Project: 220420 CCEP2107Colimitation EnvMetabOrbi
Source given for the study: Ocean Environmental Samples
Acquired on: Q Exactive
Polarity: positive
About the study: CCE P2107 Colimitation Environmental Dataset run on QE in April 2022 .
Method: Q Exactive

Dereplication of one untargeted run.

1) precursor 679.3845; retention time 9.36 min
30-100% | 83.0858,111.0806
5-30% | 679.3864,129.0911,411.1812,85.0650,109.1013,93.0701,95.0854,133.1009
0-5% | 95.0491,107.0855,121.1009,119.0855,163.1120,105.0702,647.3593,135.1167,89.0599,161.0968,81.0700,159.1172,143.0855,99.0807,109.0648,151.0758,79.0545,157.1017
Best ion formula, uncertain: C40H55O9+. Estimated probability 0.75.
Peaks:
83.0858 C6H11+
85.0650 C5H9O+
93.0701 C7H9+
95.0491 C6H7O+
95.0854 C7H11+
107.0855 C8H11+
109.1013 C8H13+
111.0806 C7H11O+
129.0911 C7H13O2+
133.1009 C10H13+
411.1812 C24H27O6+
679.3864 precursor

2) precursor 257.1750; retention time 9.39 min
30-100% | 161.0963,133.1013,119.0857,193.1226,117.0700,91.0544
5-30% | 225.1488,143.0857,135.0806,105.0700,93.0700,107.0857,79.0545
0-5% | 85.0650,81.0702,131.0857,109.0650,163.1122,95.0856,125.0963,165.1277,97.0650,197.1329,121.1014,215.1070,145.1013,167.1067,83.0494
Likely formula C14H24O4 ([M+H]+, ion C14H25O4+). Estimated probability 0.95.
Ranked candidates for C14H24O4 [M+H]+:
COC(=O)CCCC=CCC=CCC(OC)OC (in silico): 7%
4,4,9,9-tetramethoxycyclodeca-1,6-diene, COC1(OC)CC=CCC(OC)(OC)CC=CC1: 5%
not listed: 88%
Peaks:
79.0545 C6H7+ loss of C8H18O4
85.0650 C5H9O+ loss of C9H16O3
91.0544 C7H7+ loss of C7H18O4
93.0700 C7H9+ loss of C7H16O4
105.0700 C8H9+ loss of C6H16O4
107.0857 C8H11+ loss of C6H14O4
117.0700 C9H9+ loss of C5H16O4
119.0857 C9H11+ loss of C5H14O4
133.1013 C10H13+ loss of C4H12O4
135.0806 C9H11O+ loss of C5H14O3
143.0857 C11H11+ loss of C3H14O4
161.0963 C11H13O+ loss of C3H12O3
193.1226 C12H17O2+ loss of C2H8O2
225.1488 C13H21O3+ loss of CH4O

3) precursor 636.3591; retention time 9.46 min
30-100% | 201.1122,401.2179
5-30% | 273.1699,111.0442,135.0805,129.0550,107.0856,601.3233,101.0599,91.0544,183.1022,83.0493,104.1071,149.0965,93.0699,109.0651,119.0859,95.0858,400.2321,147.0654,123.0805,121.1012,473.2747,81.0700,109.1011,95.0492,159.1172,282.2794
Likely formula C30H50O13 ([M+NH4]+, ion C30H54NO13+). Estimated probability 0.96.
Peaks:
81.0700 C6H9+
83.0493 C5H7O+
91.0544 C7H7+
93.0699 C7H9+
95.0492 C6H7O+
95.0858 C7H11+
101.0599 C5H9O2+
107.0856 C8H11+
109.0651 C7H9O+
109.1011 C8H13+
111.0442 C6H7O2+
119.0859 C9H11+
121.1012 C9H13+
123.0805 C8H11O+
129.0550 C6H9O3+
135.0805 C9H11O+
147.0654 C6H11O4+
149.0965 C10H13O+
159.1172 C12H15+
183.1022 C10H15O3+
201.1122 C10H17O4+
273.1699 C14H25O5+
282.2794 C18H36NO+
401.2179 C20H33O8+
473.2747 C24H41O9+ loss of C6H13NO4
601.3233 C30H49O12+ loss of H2O + NH3

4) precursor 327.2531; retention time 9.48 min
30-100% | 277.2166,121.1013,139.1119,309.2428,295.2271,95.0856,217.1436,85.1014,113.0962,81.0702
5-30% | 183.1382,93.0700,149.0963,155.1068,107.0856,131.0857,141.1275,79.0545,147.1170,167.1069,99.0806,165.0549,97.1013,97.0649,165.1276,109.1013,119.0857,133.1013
Likely formula C19H34O4 ([M+H]+, ion C19H35O4+). Class: Fatty Acyls. Estimated probability 0.95.
Peaks:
79.0545 C6H7+
81.0702 C6H9+
85.1014 C6H13+
93.0700 C7H9+
95.0856 C7H11+
97.0649 C6H9O+
97.1013 C7H13+
99.0806 C6H11O+
107.0856 C8H11+
109.1013 C8H13+
113.0962 C7H13O+
119.0857 C9H11+
121.1013 C9H13+
131.0857 C10H11+ loss of C9H24O4
133.1013 C10H13+ loss of C9H22O4
139.1119 C9H15O+ loss of C10H20O3
141.1275 C9H17O+ loss of C10H18O3
147.1170 C11H15+ loss of C8H20O4
149.0963 C10H13O+ loss of C9H22O3
155.1068 C9H15O2+ loss of C10H20O2
165.1276 C11H17O+ loss of C8H18O3
167.1069 C10H15O2+ loss of C9H20O2
183.1382 C11H19O2+ loss of C8H16O2
217.1436 C11H21O4+ loss of C8H14
277.2166 C18H29O2+ loss of CH6O2
295.2271 C18H31O3+ loss of CH4O
309.2428 C19H33O3+ loss of H2O

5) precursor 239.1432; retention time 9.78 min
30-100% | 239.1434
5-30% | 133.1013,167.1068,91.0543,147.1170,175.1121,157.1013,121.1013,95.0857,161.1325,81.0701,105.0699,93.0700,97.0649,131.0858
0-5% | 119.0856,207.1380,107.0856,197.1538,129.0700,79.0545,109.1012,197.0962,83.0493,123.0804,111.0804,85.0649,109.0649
Ion formula C17H19O+; adduct and structure open. Estimated probability 0.96.
Peaks:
79.0545 C6H7+ loss of C11H12O
81.0701 C6H9+ loss of C11H10O
83.0493 C5H7O+ loss of C12H12
85.0649 C5H9O+ loss of C12H10
91.0543 C7H7+ loss of C10H12O
93.0700 C7H9+ loss of C10H10O
95.0857 C7H11+ loss of C10H8O
97.0649 C6H9O+ loss of C11H10
105.0699 C8H9+ loss of C9H10O
107.0856 C8H11+ loss of C9H8O
109.0649 C7H9O+ loss of C10H10
109.1012 C8H13+ loss of C9H6O
111.0804 C7H11O+ loss of C10H8
119.0856 C9H11+ loss of C8H8O
121.1013 C9H13+ loss of C8H6O
123.0804 C8H11O+ loss of C9H8
129.0700 C10H9+ loss of C7H10O
131.0858 C10H11+ loss of C7H8O
133.1013 C10H13+ loss of C7H6O
147.1170 C11H15+ loss of C6H4O
157.1013 C12H13+ loss of C5H6O
175.1121 C12H15O+ loss of C5H4
197.0962 C14H13O+ loss of C3H6
239.1434 precursor

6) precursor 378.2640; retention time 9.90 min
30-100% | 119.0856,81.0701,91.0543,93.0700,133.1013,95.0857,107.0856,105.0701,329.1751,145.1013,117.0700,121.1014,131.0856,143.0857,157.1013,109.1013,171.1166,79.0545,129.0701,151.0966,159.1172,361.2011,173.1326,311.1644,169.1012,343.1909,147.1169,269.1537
Ion formula C22H36NO4+; adduct and structure open. Estimated probability 1.00.
Peaks:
79.0545 C6H7+
81.0701 C6H9+
91.0543 C7H7+
93.0700 C7H9+
95.0857 C7H11+
105.0701 C8H9+
107.0856 C8H11+
109.1013 C8H13+
117.0700 C9H9+
119.0856 C9H11+
121.1014 C9H13+
129.0701 C10H9+
131.0856 C10H11+
133.1013 C10H13+
143.0857 C11H11+
145.1013 C11H13+
147.1169 C11H15+
151.0966 C6H15O4+
157.1013 C12H13+
159.1172 C12H15+
169.1012 C13H13+
171.1166 C13H15+
173.1326 C13H17+

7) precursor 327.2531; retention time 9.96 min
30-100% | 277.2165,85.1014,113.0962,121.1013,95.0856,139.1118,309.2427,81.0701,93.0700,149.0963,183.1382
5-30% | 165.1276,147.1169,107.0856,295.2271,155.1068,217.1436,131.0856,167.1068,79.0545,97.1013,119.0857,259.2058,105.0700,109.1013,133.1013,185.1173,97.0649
Likely formula C19H34O4 ([M+H]+, ion C19H35O4+). Estimated probability 0.95.
Peaks:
79.0545 C6H7+
81.0701 C6H9+
85.1014 C6H13+
93.0700 C7H9+
95.0856 C7H11+
97.0649 C6H9O+
97.1013 C7H13+
105.0700 C8H9+
107.0856 C8H11+
109.1013 C8H13+
113.0962 C7H13O+
119.0857 C9H11+
121.1013 C9H13+
131.0856 C10H11+ loss of C9H24O4
133.1013 C10H13+ loss of C9H22O4
139.1118 C9H15O+ loss of C10H20O3
147.1169 C11H15+ loss of C8H20O4
149.0963 C10H13O+ loss of C9H22O3
155.1068 C9H15O2+ loss of C10H20O2
165.1276 C11H17O+ loss of C8H18O3
167.1068 C10H15O2+ loss of C9H20O2
183.1382 C11H19O2+ loss of C8H16O2
185.1173 C10H17O3+ loss of C9H18O
217.1436 C11H21O4+ loss of C8H14
259.2058 C18H27O+ loss of CH8O3
277.2165 C18H29O2+ loss of CH6O2
295.2271 C18H31O3+ loss of CH4O
309.2427 C19H33O3+ loss of H2O

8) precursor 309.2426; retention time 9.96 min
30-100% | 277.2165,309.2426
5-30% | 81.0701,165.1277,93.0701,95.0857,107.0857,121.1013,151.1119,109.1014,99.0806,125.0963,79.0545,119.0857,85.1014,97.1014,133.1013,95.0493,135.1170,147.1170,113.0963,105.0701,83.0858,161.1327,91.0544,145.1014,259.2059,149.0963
Ion formula C19H33O3+; adduct and structure open. Class: Fatty Acyls. Estimated probability 1.00. May be an in-source fragment of 7.
Peaks:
79.0545 C6H7+
81.0701 C6H9+
83.0858 C6H11+
85.1014 C6H13+
91.0544 C7H7+
93.0701 C7H9+
95.0493 C6H7O+
95.0857 C7H11+
97.1014 C7H13+
99.0806 C6H11O+
105.0701 C8H9+
107.0857 C8H11+
109.1014 C8H13+
113.0963 C7H13O+ loss of C12H20O2
119.0857 C9H11+ loss of C10H22O3
121.1013 C9H13+ loss of C10H20O3
125.0963 C8H13O+ loss of C11H20O2
133.1013 C10H13+ loss of C9H20O3
135.1170 C10H15+ loss of C9H18O3
145.1014 C11H13+ loss of C8H20O3
147.1170 C11H15+ loss of C8H18O3
149.0963 C10H13O+ loss of C9H20O2
151.1119 C10H15O+ loss of C9H18O2
161.1327 C12H17+ loss of C7H16O3
165.1277 C11H17O+ loss of C8H16O2
259.2059 C18H27O+ loss of CH6O2
277.2165 C18H29O2+ loss of CH4O
309.2426 precursor

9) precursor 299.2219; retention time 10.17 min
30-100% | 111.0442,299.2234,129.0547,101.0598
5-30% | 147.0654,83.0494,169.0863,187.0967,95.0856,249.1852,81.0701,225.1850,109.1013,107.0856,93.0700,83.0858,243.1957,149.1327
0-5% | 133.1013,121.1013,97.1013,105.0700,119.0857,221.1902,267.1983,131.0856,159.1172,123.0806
Likely formula C17H30O4 ([M+H]+, ion C17H31O4+). Class: Fatty Acyls. Estimated probability 0.85.
Peaks:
81.0701 C6H9+
83.0494 C5H7O+
83.0858 C6H11+
93.0700 C7H9+
95.0856 C7H11+
97.1013 C7H13+
101.0598 C5H9O2+ loss of C12H22O2
105.0700 C8H9+ loss of C9H22O4
107.0856 C8H11+ loss of C9H20O4
109.1013 C8H13+ loss of C9H18O4
111.0442 C6H7O2+ loss of C11H24O2
121.1013 C9H13+ loss of C8H18O4
129.0547 C6H9O3+ loss of C11H22O
133.1013 C10H13+ loss of C7H18O4
147.0654 C6H11O4+ loss of C11H20
149.1327 C11H17+ loss of C6H14O4
169.0863 C9H13O3+ loss of C8H18O
187.0967 C9H15O4+ loss of C8H16
225.1850 C14H25O2+ loss of C3H6O2
243.1957 C14H27O3+ loss of C3H4O
249.1852 C16H25O2+ loss of CH6O2
299.2234 precursor

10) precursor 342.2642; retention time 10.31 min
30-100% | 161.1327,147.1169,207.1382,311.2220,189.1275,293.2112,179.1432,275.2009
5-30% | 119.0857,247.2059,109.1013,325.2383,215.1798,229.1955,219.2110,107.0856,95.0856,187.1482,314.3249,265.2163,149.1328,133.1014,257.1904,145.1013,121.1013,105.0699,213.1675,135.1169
Best ion formula, uncertain: C19H36NO4+. Estimated probability 0.85.
Peaks:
95.0856 C7H11+
105.0699 C8H9+
107.0856 C8H11+
109.1013 C8H13+
119.0857 C9H11+
121.1013 C9H13+
133.1014 C10H13+
135.1169 C10H15+
145.1013 C11H13+ loss of C8H23NO4
147.1169 C11H15+ loss of C8H21NO4
149.1328 C11H17+ loss of C8H19NO4
161.1327 C12H17+ loss of C7H19NO4
179.1432 C12H19O+ loss of C7H17NO3
187.1482 C14H19+ loss of C5H17NO4
215.1798 C16H23+ loss of C3H13NO4
219.2110 C16H27+ loss of C3H9NO4
229.1955 C17H25+ loss of C2H11NO4
247.2059 C17H27O+ loss of C2H9NO3
257.1904 C18H25O+ loss of CH11NO3
265.2163 C17H29O2+ loss of C2H7NO2
275.2009 C18H27O2+ loss of CH9NO2
293.2112 C18H29O3+ loss of CH7NO
311.2220 C18H31O4+ loss of CH5N
325.2383 C19H33O4+ loss of NH3

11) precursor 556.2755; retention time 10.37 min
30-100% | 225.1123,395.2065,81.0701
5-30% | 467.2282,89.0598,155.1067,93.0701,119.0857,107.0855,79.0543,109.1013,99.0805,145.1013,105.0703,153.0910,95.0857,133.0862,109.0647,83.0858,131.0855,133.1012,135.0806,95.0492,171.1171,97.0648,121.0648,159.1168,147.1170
Likely formula C27H38O11 ([M+NH4]+, ion C27H42NO11+). Class: Carboxylic acids and derivatives. Estimated probability 0.98.
Ranked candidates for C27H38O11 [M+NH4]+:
C=CC(=O)OCC(CC)(COCCC(=O)OCC(CC)(COC(=O)C=C)COC(=O)C=C)COC(=O)C=C: 16%
not listed: 84%
Peaks:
79.0543 C6H7+
81.0701 C6H9+
83.0858 C6H11+
89.0598 C4H9O2+
93.0701 C7H9+
95.0492 C6H7O+
95.0857 C7H11+
97.0648 C6H9O+
99.0805 C6H11O+
105.0703 C8H9+
107.0855 C8H11+
109.0647 C7H9O+
109.1013 C8H13+
119.0857 C9H11+
121.0648 C8H9O+
131.0855 C10H11+
133.0862 C6H13O3+
133.1012 C10H13+
135.0806 C9H11O+
145.1013 C11H13+
147.1170 C11H15+
153.0910 C9H13O2+
155.1067 C9H15O2+
159.1168 C12H15+
171.1171 C13H15+
225.1123 C12H17O4+
395.2065 C21H31O7+ loss of C6H11NO4
467.2282 C24H35O9+ loss of C3H7NO2

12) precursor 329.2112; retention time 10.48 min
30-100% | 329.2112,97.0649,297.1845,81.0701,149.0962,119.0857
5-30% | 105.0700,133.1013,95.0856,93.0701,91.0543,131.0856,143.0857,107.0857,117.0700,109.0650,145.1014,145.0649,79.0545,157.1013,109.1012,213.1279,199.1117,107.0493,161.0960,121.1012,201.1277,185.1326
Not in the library, but it fragments like 4-Androsten-11beta-ol-3,17-dione (CC12CC(O)C3C(CCC4=CC(=O)CCC43C)C1CCC2=O) offset by +26.0157 = +C2H2. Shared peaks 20, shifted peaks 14. So [M+H]+ of C21H28O3. The scaffold is a hypothesis.
Peaks:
79.0545 C6H7+
81.0701 C6H9+
91.0543 C7H7+
93.0701 C7H9+
95.0856 C7H11+
97.0649 C6H9O+
105.0700 C8H9+
107.0493 C7H7O+
107.0857 C8H11+
109.0650 C7H9O+
109.1012 C8H13+
117.0700 C9H9+
119.0857 C9H11+
121.1012 C9H13+
131.0856 C10H11+ loss of C11H18O3
133.1013 C10H13+ loss of C11H16O3
143.0857 C11H11+ loss of C10H18O3
145.1014 C11H13+ loss of C10H16O3
149.0962 C10H13O+ loss of C11H16O2
157.1013 C12H13+ loss of C9H16O3
161.0960 C11H13O+ loss of C10H16O2
185.1326 C14H17+ loss of C7H12O3
199.1117 C14H15O+ loss of C7H14O2
201.1277 C14H17O+ loss of C7H12O2
329.2112 precursor

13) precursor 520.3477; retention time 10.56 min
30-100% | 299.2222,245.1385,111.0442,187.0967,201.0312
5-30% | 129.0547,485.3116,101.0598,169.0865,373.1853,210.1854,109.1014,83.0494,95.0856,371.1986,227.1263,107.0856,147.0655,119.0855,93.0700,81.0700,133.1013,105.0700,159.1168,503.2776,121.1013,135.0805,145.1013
Likely formula C26H46O9 ([M+NH4]+, ion C26H50NO9+). Estimated probability 0.97.
Peaks:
81.0700 C6H9+
83.0494 C5H7O+
93.0700 C7H9+
95.0856 C7H11+
101.0598 C5H9O2+
105.0700 C8H9+
107.0856 C8H11+
109.1014 C8H13+
111.0442 C6H7O2+
119.0855 C9H11+
121.1013 C9H13+
129.0547 C6H9O3+
133.1013 C10H13+
135.0805 C9H11O+
145.1013 C11H13+
147.0655 C6H11O4+
159.1168 C12H15+
169.0865 C9H13O3+
187.0967 C9H15O4+
210.1854 C13H24NO+
245.1385 C12H21O5+
299.2222 C17H31O4+
485.3116 C26H45O8+ loss of H2O + NH3

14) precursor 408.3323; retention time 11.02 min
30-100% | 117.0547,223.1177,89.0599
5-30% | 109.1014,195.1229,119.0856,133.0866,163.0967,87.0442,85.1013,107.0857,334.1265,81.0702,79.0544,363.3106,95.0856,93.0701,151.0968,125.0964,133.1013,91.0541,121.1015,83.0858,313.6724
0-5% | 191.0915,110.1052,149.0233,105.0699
Likely formula C21H42O6 ([M+NH4]+, ion C21H46NO6+). Class: Carboxylic acids and derivatives. Estimated probability 0.94.
Ranked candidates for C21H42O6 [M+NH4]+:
methyl 2-[2-[2-(2-dodecoxyethoxy)ethoxy]ethoxy]acetate, CCCCCCCCCCCCOCCOCCOCCOCC(=O)OC: 46%
2-[2-[2-(2-dodecoxyethoxy)ethoxy]ethoxy]ethyl formate, CCCCCCCCCCCCOCCOCCOCCOCCOC=O: 5%
not listed: 49%
Peaks:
79.0544 C6H7+
81.0702 C6H9+
83.0858 C6H11+
85.1013 C6H13+
87.0442 C4H7O2+
91.0541 C7H7+
93.0701 C7H9+
95.0856 C7H11+
105.0699 C8H9+
107.0857 C8H11+
109.1014 C8H13+
117.0547 C5H9O3+
119.0856 C9H11+
121.1015 C9H13+
125.0964 C8H13O+
133.1013 C10H13+
151.0968 C6H15O4+
163.0967 C7H15O4+
191.0915 C8H15O5+
195.1229 C8H19O5+
223.1177 C9H19O6+ loss of C12H27N
363.3106 C20H43O5+ loss of CH3NO

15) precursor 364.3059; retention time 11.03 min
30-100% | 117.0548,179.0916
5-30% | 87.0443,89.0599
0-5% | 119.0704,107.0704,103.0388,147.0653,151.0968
Ion formula C19H42NO5+; adduct and structure open. Estimated probability 1.00.
Peaks:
87.0443 C4H7O2+
117.0548 C5H9O3+
119.0704 C5H11O3+
179.0916 C7H15O5+ loss of C12H27N

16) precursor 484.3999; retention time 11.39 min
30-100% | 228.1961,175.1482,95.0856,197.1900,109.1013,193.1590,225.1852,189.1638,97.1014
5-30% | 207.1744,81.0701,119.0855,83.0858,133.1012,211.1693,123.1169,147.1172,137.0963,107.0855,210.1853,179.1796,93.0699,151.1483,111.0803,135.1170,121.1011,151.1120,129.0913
Best ion formula, uncertain: C28H54NO5+. Estimated probability 0.88.
Peaks:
81.0701 C6H9+
83.0858 C6H11+
93.0699 C7H9+
95.0856 C7H11+
97.1014 C7H13+
107.0855 C8H11+
109.1013 C8H13+
111.0803 C7H11O+
119.0855 C9H11+
121.1011 C9H13+
123.1169 C9H15+
129.0913 C7H13O2+
133.1012 C10H13+
135.1170 C10H15+
137.0963 C9H13O+
147.1172 C11H15+
151.1120 C10H15O+
151.1483 C11H19+
175.1482 C13H19+
179.1796 C13H23+
189.1638 C14H21+
193.1590 C13H21O+
197.1900 C13H25O+
207.1744 C14H23O+
210.1853 C13H24NO+
211.1693 C13H23O2+
225.1852 C14H25O2+
228.1961 C13H26NO2+
